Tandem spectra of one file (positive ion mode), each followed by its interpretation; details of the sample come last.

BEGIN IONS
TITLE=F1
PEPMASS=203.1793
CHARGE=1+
203.179 100 precursor
175.148 7 C13H19+ loss of C2H4
174.140 2
161.133 22 C12H17+ loss of C3H6
160.124 1
159.117 2 C12H15+ loss of C3H8
147.117 39 C11H15+ loss of C4H8
145.101 2
135.117 2
134.105 2
133.101 45 C10H13+ loss of C5H10
129.979 4
123.116 2 C9H15+ loss of C6H8
121.101 8 C9H13+ loss of C6H10
119.085 24 C9H11+ loss of C6H12
112.967 8
111.968 10
109.101 15 C8H13+ loss of C7H10
107.085 11 C8H11+ loss of C7H12
105.070 20 C8H9+ loss of C7H14
95.085 20 C7H11+
93.070 3 C7H9+
91.054 3 C7H7+
83.086 2 C6H11+
81.070 8 C6H9+
69.070 6 C5H9+
67.054 4 C5H7+
55.055 6 C4H7+
END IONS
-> Ion formula C15H23+; adduct and structure open. (p = 1.00). Retention time: 7.7 min.

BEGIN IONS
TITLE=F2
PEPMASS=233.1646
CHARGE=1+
233.164 100 precursor
190.159 5 C13H20N+ loss of HNCO
174.128 20 C12H16N+ loss of C2H5NO
162.127 4 C11H16N+ loss of C3H5NO
148.112 12 C10H14N+ loss of C4H7NO
94.070 3
END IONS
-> Ion formula C14H21N2O+; adduct and structure open. (p = 0.99). Retention time: 8.0 min.

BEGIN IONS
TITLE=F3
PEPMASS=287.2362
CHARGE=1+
287.237 100 precursor
269.227 49 C20H29+ loss of H2O
243.211 7 C18H27+ loss of C2H4O
213.164 5 C16H21+ loss of C4H10O
199.148 4 C15H19+ loss of C5H12O
189.164 4 C14H21+ loss of C6H10O
173.133 5 C13H17+
171.117 15 C13H15+
161.096 7 C11H13O+
157.101 9 C12H13+
145.101 8 C11H13+
133.101 9 C10H13+
131.086 26 C10H11+
129.070 4 C10H9+
121.101 4 C9H13+
119.085 7 C9H11+
117.070 5 C9H9+
109.101 4 C8H13+
105.070 25 C8H9+
95.085 4 C7H11+
94.980 3
93.070 4 C7H9+
85.101 5 C6H13+
71.086 8 C5H11+
57.070 8 C4H9+
57.061 3
END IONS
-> Ion formula C20H31O+; adduct and structure open. (p = 1.00). Retention time: 7.8 min.

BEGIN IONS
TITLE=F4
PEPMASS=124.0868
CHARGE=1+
124.087 100 precursor
116.972 1
107.060 3 C6H7N2+ loss of NH3
84.056 1 C3H6N3+ loss of C3H4
84.044 5
83.060 6 C4H7N2+ loss of C2H3N
82.065 1 C5H8N+ loss of CH2N2
END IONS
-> Ion formula C6H10N3+; adduct and structure open. (p = 1.00). Retention time: 9.4 min.

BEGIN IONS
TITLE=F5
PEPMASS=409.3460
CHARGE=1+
409.346 100 precursor
283.242 8 C21H31+
219.174 7 C15H23O+
215.180 12 C16H23+
203.179 72 C15H23+
201.165 26 C15H21+
189.164 22 C14H21+
187.149 34 C14H19+
177.164 40 C13H21+
175.148 38 C13H19+
175.112 28 C12H15O+
163.148 25 C12H19+
161.133 9 C12H17+
149.133 28 C11H17+
147.117 20 C11H15+
145.101 7 C11H13+
135.117 11 C10H15+
135.080 13 C9H11O+
133.101 29 C10H13+
123.117 10 C9H15+
121.101 23 C9H13+
109.101 23 C8H13+
107.086 30 C8H11+
95.086 48 C7H11+
93.070 7 C7H9+
87.977 7
81.070 8 C6H9+
69.070 9 C5H9+
END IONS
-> Ion formula C29H45O+; adduct and structure open. (p = 0.99). Retention time: 8.0 min.

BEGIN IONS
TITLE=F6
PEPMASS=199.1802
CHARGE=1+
199.180 28 precursor
158.154 6 C9H20NO+ loss of C2H3N
117.959 24
115.964 7
100.076 35 C5H10NO+ loss of C6H13N
83.086 4 C6H11+
74.097 100 C4H12N+
END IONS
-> C11H23N2O+; most likely C11H22N2O as [M+H]+. No structure assigned. (p = 0.99). Retention time: 9.4 min.
Ranked candidates for C11H22N2O [M+H]+: 35% 3-cyclohexyl-1,1-diethylurea, CCN(CC)C(=O)NC1CCCCC1; 65% something else

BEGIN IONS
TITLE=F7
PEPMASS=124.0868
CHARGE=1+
124.087 100 precursor
116.972 1
107.060 3 C6H7N2+ loss of NH3
106.065 1
84.056 1 C3H6N3+ loss of C3H4
84.044 1
83.060 6 C4H7N2+ loss of C2H3N
END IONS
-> Ion formula C6H10N3+; adduct and structure open. Likely class: Diazines. (p = 1.00). Retention time: 8.7 min.

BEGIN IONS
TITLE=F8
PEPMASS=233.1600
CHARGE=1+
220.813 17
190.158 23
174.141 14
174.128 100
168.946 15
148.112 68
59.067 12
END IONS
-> Unassigned. Retention time: 7.5 min.

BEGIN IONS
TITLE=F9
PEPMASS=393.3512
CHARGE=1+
393.352 100 precursor
271.771 5
269.226 10 C20H29+
241.195 5 C18H25+
229.195 10 C17H25+
217.195 9 C16H25+
215.180 17 C16H23+
203.180 10 C15H23+
201.163 17 C15H21+
191.180 5 C14H23+
189.164 17 C14H21+
187.148 29 C14H19+
177.164 23 C13H21+
163.148 20 C12H19+
159.117 36 C12H15+
149.133 18 C11H17+
145.101 19 C11H13+
137.132 7 C10H17+
135.117 9 C10H15+
133.101 18 C10H13+
123.116 11 C9H15+
121.101 11 C9H13+
119.085 17 C9H11+
109.101 19 C8H13+
107.085 16 C8H11+
95.086 34 C7H11+
83.085 5 C6H11+
81.070 9 C6H9+
END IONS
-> Ion formula C29H45+; adduct and structure open. (p = 1.00). Retention time: 7.7 min.

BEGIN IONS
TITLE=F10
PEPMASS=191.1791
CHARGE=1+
191.179 100 precursor
149.132 11 C11H17+ loss of C3H6
148.112 11
136.120 3
135.117 51 C10H15+ loss of C4H8
123.117 5 C9H15+ loss of C5H8
122.105 4
121.101 55 C9H13+ loss of C5H10
111.117 2
109.101 24 C8H13+ loss of C6H10
107.085 28 C8H11+ loss of C6H12
97.101 7 C7H13+ loss of C7H10
96.089 2
95.085 52 C7H11+ loss of C7H12
93.070 16 C7H9+ loss of C7H14
83.086 9 C6H11+
81.070 8 C6H9+
79.054 2 C6H7+
69.070 15 C5H9+
67.054 2 C5H7+
57.070 3 C4H9+
55.055 4 C4H7+
END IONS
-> Ion formula C14H23+; adduct and structure open. (p = 1.00). Retention time: 7.6 min.

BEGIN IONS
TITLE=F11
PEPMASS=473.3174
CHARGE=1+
417.255 29 C25H38O3P+ loss of C4H8
362.193 7
361.192 100 C21H30O3P+
341.026 7
322.325 6
306.132 6
305.129 42 C17H22O3P+
295.941 7
249.068 29 C13H14O3P+
246.055 6
137.927 5
57.070 8 C4H9+
END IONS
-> C29H46O3P+; most likely C29H45O3P as [M+H]+. No structure assigned. (p = 0.92). Retention time: 9.0 min.
Ranked candidates for C29H45O3P [M+H]+: 25% CC(C)(C)c1ccc(OP(C)(=O)Oc2ccc(C(C)(C)C)cc2C(C)(C)C)c(C(C)(C)C)c1; 14% bis(2,4-ditert-butylphenyl) methyl phosphite, COP(Oc1ccc(C(C)(C)C)cc1C(C)(C)C)Oc1ccc(C(C)(C)C)cc1C(C)(C)C; 11% Cc1cc(C(C)(C)C)c(OP(O)Oc2ccc(C(C)(C)C)cc2C(C)(C)C)c(C(C)(C)C)c1; 50% something else

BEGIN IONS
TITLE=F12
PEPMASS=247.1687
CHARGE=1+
202.167 9
201.163 100 C15H21+ loss of CH2O2
159.116 4 C12H15+ loss of C4H8O2
145.101 12 C11H13+
133.101 11 C10H13+
131.085 8 C10H11+
124.087 3
END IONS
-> Ion formula C16H23O2+; adduct and structure open. (p = 1.00). Retention time: 7.6 min.

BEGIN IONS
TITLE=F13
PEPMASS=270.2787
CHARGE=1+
270.278 100 precursor
202.921 7
193.236 6
158.154 31 C9H20NO+
108.862 6
71.086 26 C5H11+
65.943 5
63.984 5
57.070 15 C4H9+
END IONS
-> C17H36NO+; most likely C17H35NO as [M+H]+. No structure assigned. (p = 0.94). Retention time: 7.8 min.
Ranked candidates for C17H35NO [M+H]+: 28% N,N-bis(2-ethylhexyl)formamide, CCCCC(CC)CN(C=O)CC(CC)CCCC; 6% N,N-dioctylformamide, CCCCCCCCN(C=O)CCCCCCCC; 4% N-octylnonanamide, CCCCCCCCNC(=O)CCCCCCCC; 62% something else

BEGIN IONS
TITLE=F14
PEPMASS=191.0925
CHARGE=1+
191.093 100 precursor
174.066 2 C9H8N3O+ loss of NH3
173.082 7 C9H9N4+ loss of H2O
163.098 2 C8H11N4+ loss of CO
150.077 6
150.066 11 C7H8N3O+ loss of C2H3N
149.082 8 C7H9N4+ loss of C2H2O
149.071 5 C8H9N2O+ loss of CH2N2
148.086 3 C8H10N3+ loss of HNCO
125.071 2 C6H9N2O+ loss of C3H2N2
121.076 2 C7H9N2+ loss of C2H2N2O
110.060 2
109.039 5 C5H5N2O+ loss of C4H6N2
108.055 11 C5H6N3+ loss of C4H5NO
108.044 2 C6H6NO+ loss of C3H5N3
107.060 5 C6H7N2+ loss of C3H4N2O
END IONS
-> Ion formula C9H11N4O+; adduct and structure open. (p = 1.00). Retention time: 11.7 min.

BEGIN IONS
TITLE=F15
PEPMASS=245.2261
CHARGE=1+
245.226 100 precursor
189.164 15 C14H21+ loss of C4H8
177.216 3
175.149 26 C13H19+ loss of C5H10
163.148 13 C12H19+ loss of C6H10
161.132 21 C12H17+ loss of C6H12
149.132 14 C11H17+ loss of C7H12
147.116 30 C11H15+ loss of C7H14
135.117 14 C10H15+
133.101 35 C10H13+
123.116 6 C9H15+
121.101 22 C9H13+
119.085 23 C9H11+
109.101 8 C8H13+
107.085 14 C8H11+
105.070 13 C8H9+
95.085 21 C7H11+
93.070 13 C7H9+
91.054 16 C7H7+
81.070 17 C6H9+
79.054 5 C6H7+
67.054 8 C5H7+
51.941 3
END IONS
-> Ion formula C18H29+; adduct and structure open. (p = 1.00). Retention time: 7.9 min.

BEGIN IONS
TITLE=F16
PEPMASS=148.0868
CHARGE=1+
148.087 100 precursor
123.964 3
121.076 10 C7H9N2+ loss of HCN
108.056 5 C5H6N3+ loss of C3H4
108.045 2
107.060 9 C6H7N2+ loss of C2H3N
89.896 2
89.889 2
80.050 3 C5H6N+ loss of C3H4N2
64.928 2
END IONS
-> Ion formula C8H10N3+; adduct and structure open. Possibly formed in the source. (p = 1.00). Retention time: 11.7 min.

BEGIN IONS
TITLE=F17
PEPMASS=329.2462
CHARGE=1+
329.248 100 precursor
325.837 6
264.872 7
161.132 8 C12H17+
152.909 6
147.116 9 C11H15+
135.116 8 C10H15+
133.101 9 C10H13+
121.101 11 C9H13+
117.070 8 C9H9+
109.101 7 C8H13+
107.085 6 C8H11+
95.085 8 C7H11+
81.070 7 C6H9+
END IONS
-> Ion formula C22H33O2+; adduct and structure open. (p = 0.92). Retention time: 7.7 min.

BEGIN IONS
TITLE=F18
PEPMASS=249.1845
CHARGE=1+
204.183 13
203.179 100 C15H23+ loss of CH2O2
167.107 4 C10H15O2+ loss of C6H10
161.132 4 C12H17+ loss of C4H8O2
147.117 10 C11H15+
133.101 15 C10H13+
119.086 13 C9H11+
109.101 6 C8H13+
107.085 3
95.085 12 C7H11+
93.070 5 C7H9+
END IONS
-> C16H25O2+; most likely C16H24O2 as [M+H]+. No structure assigned. (p = 0.94). Retention time: 7.5 min.
Ranked candidates for C16H24O2 [M+H]+: 6% CC1(C)CCCC2(C)C3CCOC(=O)C3=CCC12; 4% CC1=CCC2C(C)(C)CCCC23C(=O)OCCC13; 3% CC(C)C1CCC2(C)C(C)CC=C3C(=O)OC1C32; 87% something else

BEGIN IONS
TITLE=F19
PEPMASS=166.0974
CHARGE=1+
166.097 100 precursor
149.071 34 C8H9N2O+ loss of NH3
148.086 4 C8H10N3+ loss of H2O
142.967 14
138.169 2
133.974 3
126.066 15 C5H8N3O+ loss of C3H4
125.972 4
125.964 2
125.090 2
125.082 13
125.071 15 C6H9N2O+ loss of C2H3N
124.087 46 C6H10N3+ loss of C2H2O
124.050 3 C5H6N3O+ loss of C3H6
123.091 2 C7H11N2+ loss of HNCO
123.081 2
116.972 9
115.964 31
109.101 2
108.044 2
102.956 10
84.946 8
84.044 11 C4H6NO+ loss of C4H6N2
83.061 4 C4H7N2+ loss of C4H5NO
82.065 8 C5H8N+ loss of C3H4N2O
59.061 2
END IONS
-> Ion formula C8H12N3O+; adduct and structure open. (p = 0.93). Retention time: 11.7 min.

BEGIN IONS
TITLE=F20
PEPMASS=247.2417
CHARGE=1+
247.242 100 precursor
177.164 13 C13H21+ loss of C5H10
176.143 16
163.148 43 C12H19+ loss of C6H12
149.132 51 C11H17+ loss of C7H14
135.117 58 C10H15+
124.087 14
123.117 17 C9H15+
121.101 55 C9H13+
109.101 12 C8H13+
107.086 23 C8H11+
98.096 9
95.086 18 C7H11+
93.070 21 C7H9+
91.941 10
82.098 9
81.070 43 C6H9+
79.054 15 C6H7+
67.055 14 C5H7+
END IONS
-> Ion formula C18H31+; adduct and structure open. (p = 1.00). Retention time: 8.4 min.

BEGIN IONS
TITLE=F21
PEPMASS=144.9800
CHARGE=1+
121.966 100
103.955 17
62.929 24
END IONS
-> No confident match or formula. Retention time: 11.0 min.

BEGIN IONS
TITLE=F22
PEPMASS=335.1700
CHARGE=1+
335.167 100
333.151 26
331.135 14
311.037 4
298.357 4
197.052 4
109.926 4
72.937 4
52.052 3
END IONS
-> No confident match or formula. Retention time: 7.9 min.

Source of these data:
Sample origin: Rattus norvegicus
MS platform: Q Exactive
Study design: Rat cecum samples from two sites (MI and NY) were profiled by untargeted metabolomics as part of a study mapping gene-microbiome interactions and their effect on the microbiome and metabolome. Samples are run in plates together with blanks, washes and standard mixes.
This injection: material: cecum; method: C18 reverse phase, positive mode, Q Exactive; setting: site MI; extract: 50% MeOH
Title: CMI - SEED - Cecum Metabolomics
Keywords: rat, cecum, SEED, CMI
